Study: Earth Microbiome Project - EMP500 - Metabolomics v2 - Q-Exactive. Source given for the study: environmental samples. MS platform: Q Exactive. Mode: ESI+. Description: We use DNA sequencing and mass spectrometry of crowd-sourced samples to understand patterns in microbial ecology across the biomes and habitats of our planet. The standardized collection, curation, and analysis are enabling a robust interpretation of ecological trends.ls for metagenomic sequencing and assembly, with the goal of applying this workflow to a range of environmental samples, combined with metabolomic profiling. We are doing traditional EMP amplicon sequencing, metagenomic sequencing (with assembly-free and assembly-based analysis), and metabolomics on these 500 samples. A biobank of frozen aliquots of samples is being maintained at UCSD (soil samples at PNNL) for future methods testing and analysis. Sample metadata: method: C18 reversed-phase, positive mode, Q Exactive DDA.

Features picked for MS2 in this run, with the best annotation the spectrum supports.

{"Spectrum": "F1", "PrecMz": 479.1183, "ChargeState": "1+", "RetentionTimeS": 193, "peak_list": [[317.066, 100, "C16H13O7+"], [85.029, 11, "C4H5O2+"], [302.042, 10, "C15H10O7+•"], [97.028, 4, "C5H5O2+"], [86.097, 3], [127.039, 3, "C6H7O3+"], [69.034, 2]]}
Assignment: Putatively Isorhamnetin-3-O-glucoside (C22H22O12, [M+H]+): COc1cc(-c2oc3cc(O)cc(O)c3c(=O)c2OC2OC(CO)C(O)C(O)C2O)ccc1O Ambiguous: Rhamnetin 3-galactoside (COc1cc(O)c2c(=O)c(OC3OC(CO)C(O)C(O)C3O)c(-c3ccc(O)c(O)c3)oc2c1) fits too.

{"Spectrum": "F2", "PrecMz": 625.1761, "ChargeState": "1+", "RetentionTimeS": 193, "peak_list": [[317.066, 100, "C16H13O7+"], [85.028, 19, "C4H5O2+"], [71.049, 13, "C4H7O+"], [129.055, 5, "C6H9O3+"], [70.065, 4]]}
Assignment: The ion is C28H33O16+. Likely class: Flavonoids.

{"Spectrum": "F3", "PrecMz": 498.2602, "ChargeState": "1+", "RetentionTimeS": 194, "peak_list": [[177.055, 100, "C10H9O3+"], [234.112, 66, "C13H16NO3+"], [498.260, 41, "C27H36N3O6+ precursor"], [322.212, 30, "C17H28N3O3+"], [145.028, 22, "C9H5O2+"], [248.128, 11, "C14H18NO3+"], [72.081, 11, "C4H10N+"], [86.096, 9, "C5H12N+"], [481.233, 8, "C27H33N2O6+ (loss of NH3)"], [70.065, 8, "C4H8N+"]]}
Assignment: The ion is C27H36N3O6+. Likely class: Phenols.

{"Spectrum": "F4", "PrecMz": 399.1913, "ChargeState": "1+", "RetentionTimeS": 195, "peak_list": [[237.160, 100, "C13H21N2O2+"], [163.039, 83, "C9H7O3+"], [220.133, 52, "C13H18NO2+"], [147.044, 36, "C9H7O2+"], [253.155, 23, "C13H21N2O3+"], [72.081, 20, "C4H10N+"], [236.128, 9, "C13H18NO3+"], [107.049, 7, "C7H7O+"], [149.060, 5, "C9H9O2+"], [145.028, 5, "C9H5O2+"]]}
Assignment: Likely formula C22H26N2O5 ([M+H]+, ion C22H27N2O5+). Likely class: Cinnamic acids and derivatives.
Ranked candidates for C22H26N2O5 [M+H]+: O=C(C=Cc1ccc(O)c(O)c1)NCCCCNC(=O)CCc1ccc(O)cc1 (in silico) 22%; something else 78%

{"Spectrum": "F5", "PrecMz": 424.2902, "ChargeState": "1+", "RetentionTimeS": 196, "peak_list": [[406.280, 100, "C20H40NO7+ (loss of H2O)"], [388.269, 70, "C20H38NO6+ (loss of 2 H2O)"], [370.259, 63, "C20H36NO5+ (loss of 3 H2O)"], [286.238, 43, "C16H32NO3+"], [424.295, 40, "C20H42NO8+ precursor"], [268.227, 34], [97.028, 26, "C5H5O2+"], [352.248, 25, "C20H34NO4+ (loss of H8O4)"], [340.248, 21, "C19H34NO4+ (loss of CH8O4)"], [60.045, 21, "C2H6NO+"]]}
Assignment: Formula only (level 4): ion C20H42NO8+; adduct uncertain.

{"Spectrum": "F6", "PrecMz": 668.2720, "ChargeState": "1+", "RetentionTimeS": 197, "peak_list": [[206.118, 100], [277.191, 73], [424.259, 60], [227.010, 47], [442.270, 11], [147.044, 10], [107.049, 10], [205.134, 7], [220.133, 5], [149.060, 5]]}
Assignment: Not annotated.

{"Spectrum": "F7", "PrecMz": 385.2119, "ChargeState": "1+", "RetentionTimeS": 198, "peak_list": [[220.133, 100, "C13H18NO2+"], [237.160, 71, "C13H21N2O2+"], [72.081, 41, "C4H10N+"], [107.049, 33, "C7H7O+"], [385.213, 22, "C22H29N2O4+ precursor"], [149.060, 11, "C9H9O2+"], [219.149, 5, "C13H19N2O+"], [178.086, 2]]}
Assignment: The ion is C22H29N2O4+.

{"Spectrum": "F8", "PrecMz": 461.1375, "ChargeState": "1+", "RetentionTimeS": 198, "peak_list": [[147.044, 100, "C9H7O2+"], [315.101, 26], [235.144, 10, "C13H19N2O2+"], [218.118, 10, "C13H16NO2+"], [298.074, 6, "C13H16NO5S+"], [119.049, 6, "C8H7O+"], [227.001, 4, "C9H7O5S+"], [72.081, 3]]}
Assignment: Likely formula C22H24N2O7S ([M+H]+, ion C22H25N2O7S+).
Ranked candidates for C22H24N2O7S [M+H]+: O=C(C=Cc1ccc(O)cc1)NCCCCNC(=O)C=Cc1ccc(OS(=O)(=O)O)cc1 (in silico) 21%; something else 79%

{"Spectrum": "F9", "PrecMz": 244.2271, "ChargeState": "1+", "RetentionTimeS": 200, "peak_list": [[60.045, 100, "C2H6NO+"], [244.227, 97, "C14H30NO2+ precursor"], [226.216, 79, "C14H28NO+ (loss of H2O)"], [95.085, 29, "C7H11+"], [70.065, 22, "C4H8N+"], [109.101, 20, "C8H13+"], [81.070, 19, "C6H9+"], [67.055, 19, "C5H7+"], [208.206, 18, "C14H26N+ (loss of 2 H2O)"], [121.101, 14]]}
Assignment: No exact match. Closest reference: SPB 17:1;O2 ([M+H]+ 286.2741), shifted by -42.0470 (-C3H6). That gives C14H29NO2 ([M+H]+). The formula is firmer than the structure.

{"Spectrum": "F10", "PrecMz": 235.1440, "ChargeState": "1+", "RetentionTimeS": 200, "peak_list": [[147.044, 100, "C9H7O2+ (loss of C4H12N2)"], [89.107, 20, "C4H13N2+"], [72.081, 19, "C4H10N+"], [218.118, 11, "C13H16NO2+ (loss of NH3)"], [235.144, 10, "C13H19N2O2+ precursor"], [119.049, 4, "C8H7O+"]]}
Assignment: The ion is C13H19N2O2+.

{"Spectrum": "F11", "PrecMz": 383.1965, "ChargeState": "1+", "RetentionTimeS": 200, "peak_list": [[147.044, 100, "C9H7O2+"], [237.160, 72, "C13H21N2O2+"], [220.133, 36, "C13H18NO2+"], [72.081, 12, "C4H10N+"], [119.049, 6, "C8H7O+"], [107.049, 5, "C7H7O+"], [383.198, 3, "C22H27N2O4+ precursor"], [149.060, 3], [115.087, 3], [263.139, 3]]}
Assignment: Likely formula C22H26N2O4 ([M+H]+, ion C22H27N2O4+). Likely class: Cinnamic acids and derivatives.
Ranked candidates for C22H26N2O4 [M+H]+: O=C(C=Cc1ccc(O)cc1)NCCCCNC(=O)CCc1ccc(O)cc1 (in silico) 16%; something else 84%

{"Spectrum": "F12", "PrecMz": 319.0811, "ChargeState": "1+", "RetentionTimeS": 200, "peak_list": [[241.049, 100, "C14H9O4+ (loss of C2H6O3)"], [107.049, 64, "C7H7O+"], [183.029, 55, "C8H7O5+"], [273.076, 21, "C15H13O5+ (loss of CH2O2)"], [179.034, 14, "C9H7O4+"], [245.081, 13, "C14H13O4+ (loss of C2H2O3)"], [301.070, 11, "C16H13O6+ (loss of H2O)"], [258.052, 8], [319.080, 7, "C16H15O7+ precursor"], [135.044, 5, "C8H7O2+"]]}
Assignment: Likely formula C16H14O7 ([M+H]+, ion C16H15O7+).
Ranked candidates for C16H14O7 [M+H]+: COc1c(O)cc2c(c1O)C(=O)C(O)C(c1ccc(O)cc1)O2 23%; something else 77%

{"Spectrum": "F13", "PrecMz": 289.0707, "ChargeState": "1+", "RetentionTimeS": 202, "peak_list": [[153.018, 100, "C7H5O4+"], [149.023, 75, "C8H5O3+"], [215.070, 63, "C13H11O3+ (loss of C2H2O3)"], [107.049, 59, "C7H7O+"], [243.065, 59, "C14H11O4+ (loss of CH2O2)"], [271.060, 15, "C15H11O5+ (loss of H2O)"], [167.034, 11, "C8H7O4+"], [195.028, 11, "C9H7O5+ from *C1Oc2cc(O)cc(O)c2C(=O)C1O"], [289.070, 7, "C15H13O6+ precursor"], [135.044, 5, "C8H7O2+"]]}
Assignment: [M+H]+ of Dihydrokaempferol (C15H12O6); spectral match. C1(=O)c2c(O)cc(O)cc2OC(c2ccc(O)cc2)C1O. Class: Phenylpropanoids and polyketides / Flavonoids.

{"Spectrum": "F14", "PrecMz": 239.1642, "ChargeState": "1+", "RetentionTimeS": 204, "peak_list": [[161.132, 100, "C12H17+ (loss of C2H6O3)"], [95.085, 86, "C7H11+"], [81.070, 69, "C6H9+"], [239.162, 61, "C14H23O3+ precursor"], [69.070, 58, "C5H9+"], [119.086, 52, "C9H11+"], [221.154, 52, "C14H21O2+ (loss of H2O)"], [93.070, 51, "C7H9+"], [121.101, 44], [71.050, 44, "C4H7O+"]]}
Assignment: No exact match. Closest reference: 1-methyl-4-(6-methylhept-5-en-2-yl)-2,3-dioxabicyclo[2.2.2]oct-5-ene, CC(C)=CCCC(C)C12C=CC(C)(CC1)OO2 ([M+H]+ 237.1849), shifted by +1.9793 (+O -CH2). Ion C14H23O3+, neutral C14H22O3. Treat the relationship as a lead only.

{"Spectrum": "F15", "PrecMz": 479.2862, "ChargeState": "1+", "RetentionTimeS": 206, "peak_list": [[86.097, 100, "C5H12N+"], [317.065, 59], [173.128, 44, "C8H17N2O2+"], [201.123, 28, "C9H17N2O3+"], [279.170, 19, "C15H23N2O3+"], [166.086, 5, "C9H12NO2+"], [120.081, 5, "C8H10N+"], [70.066, 5, "C4H8N+"], [302.043, 4], [314.208, 4]]}
Assignment: Likely formula C24H38N4O6 ([M+H]+, ion C24H39N4O6+). Likely class: Polypeptides.
Ranked candidates for C24H38N4O6 [M+H]+: CCC(C)C(NC(=O)C(NC(=O)C(N)C(C)O)C(C)C)C(=O)NC(Cc1ccccc1)C(=O)O (in silico) 14%; CC(C)CC(NC(=O)C(NC(=O)C(N)C(C)O)C(C)C)C(=O)NC(Cc1ccccc1)C(=O)O (in silico) 5%; something else 81%

{"Spectrum": "F16", "PrecMz": 366.2276, "ChargeState": "1+", "RetentionTimeS": 211, "peak_list": [[366.229, 100, "C20H32NO5+ precursor"], [124.039, 53, "C6H6NO2+"], [348.218, 13, "C20H30NO4+ (loss of H2O)"], [95.086, 4, "C7H11+"], [81.070, 4, "C6H9+"], [348.256, 4], [67.055, 3, "C5H7+"], [70.065, 3, "C4H8N+"], [86.097, 3, "C5H12N+"], [330.244, 3]]}
Assignment: The ion is C20H32NO5+.

{"Spectrum": "F17", "PrecMz": 305.1958, "ChargeState": "1+", "RetentionTimeS": 211, "peak_list": [[135.117, 100], [269.175, 78, "C15H25O4+ (loss of 2 H2O)"], [241.236, 71], [153.127, 42, "C10H17O+"], [95.085, 28, "C7H11+"], [93.070, 28, "C7H9+"], [81.070, 28, "C6H9+"], [107.086, 24, "C8H11+"], [109.101, 22, "C8H13+"], [67.055, 19, "C5H7+"]]}
Assignment: Likely formula C15H28O6 ([M+H]+, ion C15H29O6+).

{"Spectrum": "F18", "PrecMz": 427.1862, "ChargeState": "1+", "RetentionTimeS": 212, "peak_list": [[177.055, 100, "C10H9O3+"], [265.155, 36, "C14H21N2O3+"], [163.039, 24, "C9H7O3+"], [145.028, 21, "C9H5O2+"], [251.139, 15, "C13H19N2O3+"], [86.096, 6, "C5H12N+"], [72.081, 6, "C4H10N+"], [89.107, 6, "C4H13N2+"], [248.128, 5, "C14H18NO3+"], [234.112, 4]]}
Assignment: Likely formula C23H26N2O6 ([M+H]+, ion C23H27N2O6+). Likely class: Phenols.
Ranked candidates for C23H26N2O6 [M+H]+: COc1cc(C=CC(=O)NCCCCNC(=O)C=Cc2ccc(O)c(O)c2)ccc1O (in silico) 20%; something else 80%

{"Spectrum": "F19", "PrecMz": 572.2959, "ChargeState": "1+", "RetentionTimeS": 216, "peak_list": [[221.081, 100, "C12H13O4+"], [207.065, 63, "C11H11O4+"], [264.123, 48, "C14H18NO4+"], [175.039, 33, "C10H7O3+"], [278.138, 32, "C15H20NO4+"], [572.296, 30, "C30H42N3O8+ precursor"], [366.239, 23, "C19H32N3O4+"], [110.071, 13, "C5H8N3+"], [147.044, 10, "C9H7O2+"], [156.077, 10, "C6H10N3O2+"]]}
Assignment: Likely formula C30H41N3O8 ([M+H]+, ion C30H42N3O8+).
Ranked candidates for C30H41N3O8 [M+H]+: COc1cc(C=CC(=O)NCCCNCCCCNC(=O)C=Cc2cc(OC)c(OC)c(OC)c2)cc(OC)c1O (in silico) 8%; COc1cc(C=CC(=O)NCCCCNCCCCNC(=O)C=Cc2cc(OC)c(O)c(OC)c2)cc(OC)c1O (in silico) 5%; something else 87%

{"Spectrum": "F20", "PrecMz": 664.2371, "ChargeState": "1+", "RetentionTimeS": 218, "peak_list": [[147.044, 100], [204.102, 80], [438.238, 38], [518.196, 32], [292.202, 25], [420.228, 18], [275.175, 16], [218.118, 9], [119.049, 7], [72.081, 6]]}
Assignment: Unassigned.

{"Spectrum": "F21", "PrecMz": 337.1904, "ChargeState": "1+", "RetentionTimeS": 218, "peak_list": [[337.191, 100, "C21H25N2O2+ precursor"], [228.102, 23, "C14H14NO2+"], [305.165, 18, "C20H21N2O+ (loss of CH4O)"], [168.081, 17, "C12H10N+"], [122.096, 8, "C8H12N+"], [196.075, 7, "C13H10NO+"], [58.066, 3, "C3H8N+"], [144.081, 2, "C10H10N+"], [277.170, 2, "C19H21N2+ (loss of C2H4O2)"], [230.117, 2, "C14H16NO2+"]]}
Assignment: The ion is C21H25N2O2+. Likely class: Plumeran-type alkaloids.

{"Spectrum": "F22", "PrecMz": 235.1437, "ChargeState": "1+", "RetentionTimeS": 223, "peak_list": [[147.044, 100, "C9H7O2+ (loss of C4H12N2)"], [218.118, 17, "C13H16NO2+ (loss of NH3)"], [235.144, 11, "C13H19N2O2+ precursor"], [89.107, 11, "C4H13N2+"], [72.081, 10, "C4H10N+"], [119.049, 3]]}
Assignment: The ion is C13H19N2O2+. Likely class: Cinnamic acids and derivatives.

{"Spectrum": "F23", "PrecMz": 450.3062, "ChargeState": "1+", "RetentionTimeS": 226, "peak_list": [[396.275, 100, "C22H38NO5+ (loss of 3 H2O)"], [414.285, 92, "C22H40NO6+ (loss of 2 H2O)"], [432.295, 52, "C22H42NO7+ (loss of H2O)"], [252.232, 37, "C16H30NO+"], [378.264, 33, "C22H36NO4+ (loss of H8O4)"], [450.306, 30, "C22H44NO8+ precursor"], [234.222, 29, "C16H28N+"], [384.274, 27, "C21H38NO5+ (loss of CH6O3)"], [348.253, 19, "C21H34NO3+"], [366.264, 18, "C21H36NO4+ (loss of CH8O4)"]]}
Assignment: Best ion formula, uncertain: C22H44NO8+.

{"Spectrum": "F24", "PrecMz": 501.2232, "ChargeState": "1+", "RetentionTimeS": 226, "peak_list": [[207.065, 100, "C11H11O4+"], [175.039, 37, "C10H7O3+"], [295.165, 24, "C15H23N2O4+"], [147.044, 11, "C9H7O2+"], [86.097, 8, "C5H12N+"], [72.081, 8, "C4H10N+"], [119.049, 7, "C8H7O+"], [70.065, 3], [278.138, 3], [84.081, 3]]}
Assignment: Likely formula C26H32N2O8 ([M+H]+, ion C26H33N2O8+).
Ranked candidates for C26H32N2O8 [M+H]+: COc1cc(C=CC(=O)NCCCCNC(=O)C=Cc2cc(OC)c(O)c(OC)c2)cc(OC)c1O 46%; COc1cc(C=CC(=O)N(CCCCN)C(=O)C=Cc2cc(OC)c(O)c(OC)c2)cc(OC)c1O 7%; something else 47%

{"Spectrum": "F25", "PrecMz": 458.2650, "ChargeState": "1+", "RetentionTimeS": 227, "peak_list": [[458.264, 100, "C25H36N3O5+ precursor"], [222.113, 84, "C12H16NO3+"], [206.118, 77, "C12H16NO2+"], [107.049, 14, "C7H7O+"], [165.055, 13, "C9H9O3+"], [86.097, 11, "C5H12N+"], [123.044, 9, "C7H7O2+"], [72.081, 9, "C4H10N+"], [81.070, 7, "C6H9+"], [236.128, 6, "C13H18NO3+"]]}
Assignment: Likely formula C25H35N3O5 ([M+H]+, ion C25H36N3O5+).
Ranked candidates for C25H35N3O5 [M+H]+: O=C(CCc1ccc(O)c(O)c1)NCCCCNCCCNC(=O)CCc1ccc(O)cc1 (in silico) 6%; O=C(CCc1ccc(O)cc1)NCCCCNCCCNC(=O)CCc1ccc(O)c(O)c1 (in silico) 5%; something else 89%

{"Spectrum": "F26", "PrecMz": 646.2752, "ChargeState": "1+", "RetentionTimeS": 229, "peak_list": [[177.055, 100, "C10H9O3+"], [220.097, 96, "C12H14NO3+"], [470.228, 67, "C25H32N3O6+"], [163.039, 51, "C9H7O3+"], [452.218, 39, "C25H30N3O5+"], [308.197, 39, "C16H26N3O3+"], [145.028, 34, "C9H5O2+"], [234.112, 27, "C13H16NO3+"], [484.244, 27, "C26H34N3O6+"], [291.170, 25, "C16H23N2O3+"]]}
Assignment: Likely formula C35H39N3O9 ([M+H]+, ion C35H40N3O9+). Likely class: Cinnamic acids and derivatives.
Ranked candidates for C35H39N3O9 [M+H]+: COc1cc(C=CC(=O)NCCCN(CCCCNC(=O)C=Cc2ccc(O)c(O)c2)C(=O)C=Cc2ccc(O)c(O)c2)ccc1O 27%; COc1cc(C=CC(=O)NCCCCN(CCCNC(=O)C=Cc2ccc(O)c(O)c2)C(=O)C=Cc2ccc(O)c(O)c2)ccc1O (in silico) 9%; something else 64%

{"Spectrum": "F27", "PrecMz": 270.2426, "ChargeState": "1+", "RetentionTimeS": 230, "peak_list": [[252.232, 100, "C16H30NO+ (loss of H2O)"], [234.222, 73, "C16H28N+ (loss of 2 H2O)"], [270.243, 41, "C16H32NO2+ precursor"], [94.065, 29, "C6H8N+"], [82.065, 16, "C5H8N+"], [95.085, 15, "C7H11+"], [81.070, 15, "C6H9+"], [67.055, 10, "C5H7+"], [56.050, 9, "C3H6N+"], [93.070, 8, "C7H9+"]]}
Assignment: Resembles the [M+H]+ spectrum of SPB 17:1;O2 (m/z 286.2741); the precursor differs by -CH4. So [M+H]+ of C16H31NO2. The scaffold is a hypothesis.

{"Spectrum": "F28", "PrecMz": 299.2215, "ChargeState": "1+", "RetentionTimeS": 230, "peak_list": [[95.086, 100, "C7H11+"], [81.070, 96, "C6H9+"], [299.222, 72, "C17H31O4+ precursor"], [109.101, 67, "C8H13+"], [67.055, 64, "C5H7+"], [69.070, 57, "C5H9+"], [189.164, 54, "C14H21+"], [83.086, 49, "C6H11+"], [55.055, 42, "C4H7+"], [97.101, 41, "C7H13+"]]}
Assignment: The ion is C17H31O4+.

{"Spectrum": "F29", "PrecMz": 281.2110, "ChargeState": "1+", "RetentionTimeS": 231, "peak_list": [[95.086, 100, "C7H11+"], [281.211, 98, "C17H29O3+ precursor"], [81.070, 88, "C6H9+"], [69.070, 80, "C5H9+"], [109.101, 74, "C8H13+"], [83.086, 63, "C6H11+"], [97.101, 61, "C7H13+"], [67.055, 52, "C5H7+"], [55.055, 50, "C4H7+"], [133.101, 47, "C10H13+"]]}
Assignment: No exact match. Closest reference: MG 16:1 ([M+H-H2O]+ 311.2581), shifted by -30.0470 (-C2H6). That gives C17H29O3+. The formula is firmer than the structure.

{"Spectrum": "F30", "PrecMz": 288.2531, "ChargeState": "1+", "RetentionTimeS": 231, "peak_list": [[252.232, 100, "C16H30NO+ (loss of 2 H2O)"], [234.222, 60, "C16H28N+ (loss of 3 H2O)"], [270.243, 22, "C16H32NO2+ (loss of H2O)"], [94.065, 17, "C6H8N+"], [222.222, 16, "C15H28N+ (loss of CH6O3)"], [240.232, 12, "C15H30NO+ (loss of CH4O2)"], [95.086, 12, "C7H11+"], [82.065, 11, "C5H8N+"], [81.070, 11, "C6H9+"], [56.050, 9, "C3H6N+"]]}
Assignment: Likely formula C16H33NO3 ([M+H]+, ion C16H34NO3+).
